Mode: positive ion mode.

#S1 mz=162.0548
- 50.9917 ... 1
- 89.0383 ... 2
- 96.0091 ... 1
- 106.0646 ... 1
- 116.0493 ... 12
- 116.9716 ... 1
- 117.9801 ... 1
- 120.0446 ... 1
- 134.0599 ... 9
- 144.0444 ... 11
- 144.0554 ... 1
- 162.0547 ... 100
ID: Ion C9H8NO2+, likely [M+H]+ of C9H7NO2; structure open. Likely class: Quinolines and derivatives. Estimated probability 0.96. Retention 3.8 min.
Structure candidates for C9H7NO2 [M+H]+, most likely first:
  Quinoline-4,8-diol, Oc1ccnc2c(O)cccc12: 6%
  quinoline-2,6-diol, Oc1ccc2nc(O)ccc2c1: 5%
  1,5-isoquinolinediol, O=c1[nH]ccc2c(O)cccc12: 4%
  4,6-Dihydroxyquinoline, O=c1cc[nH]c2ccc(O)cc12: 4%
  something else: 81%
Peak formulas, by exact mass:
  m/z 89.0383 C7H5+ (C2H3NO2 lost)
  m/z 106.0646 C7H8N+ (C2O2 lost)
  m/z 116.0493 C8H6N+ (CH2O2 lost)
  m/z 120.0446 C7H6NO+ (C2H2O lost)
  m/z 134.0599 C8H8NO+ (CO lost)
  m/z 144.0444 C9H6NO+ (H2O lost)
  m/z 162.0547 precursor

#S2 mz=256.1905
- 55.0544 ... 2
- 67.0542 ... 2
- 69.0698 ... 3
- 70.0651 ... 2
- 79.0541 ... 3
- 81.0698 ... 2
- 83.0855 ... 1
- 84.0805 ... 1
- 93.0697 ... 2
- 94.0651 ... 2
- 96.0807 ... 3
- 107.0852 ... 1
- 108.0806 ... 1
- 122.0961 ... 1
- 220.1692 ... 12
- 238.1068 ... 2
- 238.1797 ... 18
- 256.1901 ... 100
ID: The ion is C14H26NO3+. Estimated probability 1.00. Retention 3.7 min.
Peak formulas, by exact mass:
  m/z 55.0544 C4H7+
  m/z 67.0542 C5H7+ (C9H19NO3 lost)
  m/z 69.0698 C5H9+ (C9H17NO3 lost)
  m/z 70.0651 C4H8N+ (C10H18O3 lost)
  m/z 79.0541 C6H7+ (C8H19NO3 lost)
  m/z 81.0698 C6H9+ (C8H17NO3 lost)
  m/z 83.0855 C6H11+ (C8H15NO3 lost)
  m/z 84.0805 C5H10N+ (C9H16O3 lost)
  m/z 93.0697 C7H9+ (C7H17NO3 lost)
  m/z 94.0651 C6H8N+ (C8H18O3 lost)
  m/z 96.0807 C6H10N+ (C8H16O3 lost)
  m/z 107.0852 C8H11+ (C6H15NO3 lost)
  m/z 108.0806 C7H10N+ (C7H16O3 lost)
  m/z 122.0961 C8H12N+ (C6H14O3 lost)
  m/z 220.1692 C14H22NO+ (2 H2O lost)
  m/z 238.1797 C14H24NO2+ (H2O lost)
  m/z 256.1901 precursor

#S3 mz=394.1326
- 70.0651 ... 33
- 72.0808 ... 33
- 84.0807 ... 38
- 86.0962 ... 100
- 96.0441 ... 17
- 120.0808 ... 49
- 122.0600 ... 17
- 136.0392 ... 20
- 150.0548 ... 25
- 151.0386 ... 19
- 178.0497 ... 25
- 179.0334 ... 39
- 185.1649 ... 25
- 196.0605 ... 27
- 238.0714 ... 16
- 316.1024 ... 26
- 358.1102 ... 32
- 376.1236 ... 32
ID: Ion C15H24NO11+, likely [M+H]+ of C15H23NO11; structure open. Estimated probability 0.92. Retention 3.7 min.
Structure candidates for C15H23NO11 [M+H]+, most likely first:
  CC(=O)NC1C(O)CC(O)(C(=O)O)OC1C(OC(C)=O)C(O)COC(C)=O: 35%
  CC(=O)NC(C(O)CC(=O)C(=O)O)C(O)C(OC(C)=O)C(O)COC(C)=O: 8%
  CC(=O)NC1C(O)CC(O)(C(=O)O)OC1C(O)C(COC(C)=O)OC(C)=O: 8%
  CC(=O)OCC(O)C(O)C1OC(O)(C(=O)O)C(C(C)=O)C(OC(C)=O)C1N: 5%
  CC(=O)NC1C(C(O)C(O)CO)OC(O)(C(=O)O)C(C(C)=O)(C(C)=O)C1O: 4%
  something else: 40%
Peak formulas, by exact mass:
  m/z 70.0651 C4H8N+
  m/z 72.0808 C4H10N+
  m/z 84.0807 C5H10N+
  m/z 86.0962 C5H12N+
  m/z 96.0441 C5H6NO+
  m/z 120.0808 C8H10N+
  m/z 122.0600 C7H8NO+
  m/z 136.0392 C7H6NO2+
  m/z 150.0548 C8H8NO2+
  m/z 151.0386 C8H7O3+
  m/z 178.0497 C9H8NO3+
  m/z 179.0334 C9H7O4+
  m/z 196.0605 C9H10NO4+ (C6H14O7 lost)
  m/z 316.1024 C13H18NO8+ (C2H6O3 lost)
  m/z 376.1236 C15H22NO10+ (H2O lost)

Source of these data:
Organism or sample type: Mus musculus
Instrument: Q Exactive
Preparation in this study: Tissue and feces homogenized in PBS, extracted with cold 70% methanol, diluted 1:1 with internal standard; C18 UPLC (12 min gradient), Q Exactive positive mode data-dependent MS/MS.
Sample metadata: material: feces; extract: 70% methanol
Title: BAAT knockout mouse metabolome
Tags: Mouse, bile acid, BAAT
